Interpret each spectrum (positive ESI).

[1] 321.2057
**dominant [above 50% of base peak]** 121.065,257.190 [C18H25O+],321.204 [C19H29O4+ precursor]
**intermediate [10-50%]** 71.049 [C4H7O+],81.070 [C6H9+],93.070 [C7H9+],95.085 [C7H11+],99.080,105.070 [C8H9+],107.086 [C8H11+],109.101 [C8H13+],119.086 [C9H11+],121.101 [C9H13+],123.080 [C8H11O+],127.075,133.101 [C10H13+],145.101 [C11H13+],147.117 [C11H15+],149.096 [C10H13O+],167.107,171.117 [C13H15+],173.132 [C13H17+],187.148 [C14H19+],239.179 [C18H23+],258.193,275.200 [C18H27O2+],285.184 [C19H25O2+],303.195 [C19H27O3+]
Interpretation: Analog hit: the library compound | CC1CCC2(CO)C(C(=O)O)=CCCC2C1(C)CCC(CO)CCO | [M+H-2H2O]+ | delta +1.9793 | +O -CH2. That gives C19H29O4+. Treat the relationship as a lead only. Eluted at 221 s.

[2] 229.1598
**dominant [above 50% of base peak]** 147.117 [C11H15+]
**intermediate [10-50%]** 67.055 [C5H7+],81.070 [C6H9+],91.054 [C7H7+],95.085 [C7H11+],97.065 [C6H9O+],105.070 [C8H9+],107.085 [C8H11+],119.085 [C9H11+],121.101 [C9H13+],123.117 [C9H15+],133.101 [C10H13+],147.080 [C10H11O+],148.120,157.101 [C12H13+],159.080 [C11H11O+],159.117 [C12H15+],165.127 [C11H17O+],171.117 [C13H15+],173.096 [C12H13O+],175.112 [C12H15O+],210.149,211.149,229.160 [C16H21O+ precursor]
**minor [below 10%]** 93.070 [C7H9+],131.085 [C10H11+],145.101 [C11H13+],169.101 [C13H13+]
Interpretation: Composition C16H21O+; not identified further. Eluted at 208 s.

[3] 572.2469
**dominant [above 50% of base peak]** 137.060
**intermediate [10-50%]** 161.060 [C10H9O2+],175.075 [C11H11O2+],187.075 [C12H11O2+],247.096 [C14H15O4+],285.112 [C17H17O4+],365.138 [C22H21O5+],383.149 [C22H23O6+]
**minor [below 10%]** 121.065,131.049 [C9H7O+],133.065,138.063,147.044,149.060,151.075 [C9H11O2+],153.055,162.067,163.075 [C10H11O2+],179.070,188.079,253.085,297.112,315.099,337.144,347.128 [C22H19O4+],366.142,384.152,507.200
Interpretation: C30H38NO10+; most likely C30H34O10 as [M+NH4]+. No structure assigned. Eluted at 209 s.

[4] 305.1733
**dominant [above 50% of base peak]** 173.132 [C13H17+],213.164 [C16H21+]
**intermediate [10-50%]** 81.070 [C6H9+],95.085 [C7H11+],105.070 [C8H9+],107.085 [C8H11+],109.065,119.085 [C9H11+],121.065,121.101 [C9H13+],157.101 [C12H13+],159.117 [C12H15+],171.117 [C13H15+],174.136,214.167,231.174 [C16H23O+],259.169 [C17H23O2+],305.172 [C18H25O4+ precursor]
**minor [below 10%]** 93.070 [C7H9+],109.101 [C8H13+],131.086 [C10H11+],133.101 [C10H13+],135.117 [C10H15+],137.060,145.101 [C11H13+],215.179 [C16H23+],219.138 [C14H19O2+],260.172
Interpretation: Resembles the [M+H]+ spectrum of Gibberellin A12 (C=C1CC23CC1CCC2C1(C)CCCC(C)(C(=O)O)C1C3C(=O)O, m/z 333.2060); the precursor differs by -C2H4. So [M+H]+ of C18H24O4. The link is tentative. Eluted at 219 s.

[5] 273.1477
**dominant [above 50% of base peak]** 227.143 [C16H19O+]
**intermediate [10-50%]** 81.070 [C6H9+],95.085 [C7H11+],107.085 [C8H11+],123.081 [C8H11O+],133.065 [C9H9O+],145.101 [C11H13+],147.080 [C10H11O+],171.080 [C12H11O+],228.146,273.148 [C17H21O3+ precursor]
**minor [below 10%]** 69.070 [C5H9+],71.086 [C5H11+],93.070 [C7H9+],99.080 [C6H11O+],105.070 [C8H9+],107.049 [C7H7O+],109.101 [C8H13+],119.085 [C9H11+],121.065,131.085 [C10H11+],133.101 [C10H13+],159.117 [C12H15+],185.096 [C13H13O+],212.079,213.163,227.176,255.176
Interpretation: Composition C17H21O3+; not identified further. Eluted at 220 s.

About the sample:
Sample origin: Mus musculus
MS platform: Q Exactive
Study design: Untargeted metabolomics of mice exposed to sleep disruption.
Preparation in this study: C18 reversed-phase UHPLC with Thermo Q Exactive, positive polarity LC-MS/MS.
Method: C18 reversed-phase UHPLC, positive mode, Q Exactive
Strain: C57BL/6N
Treatment: sleep disruption (group not specified)
Study: ONR MouseStudy
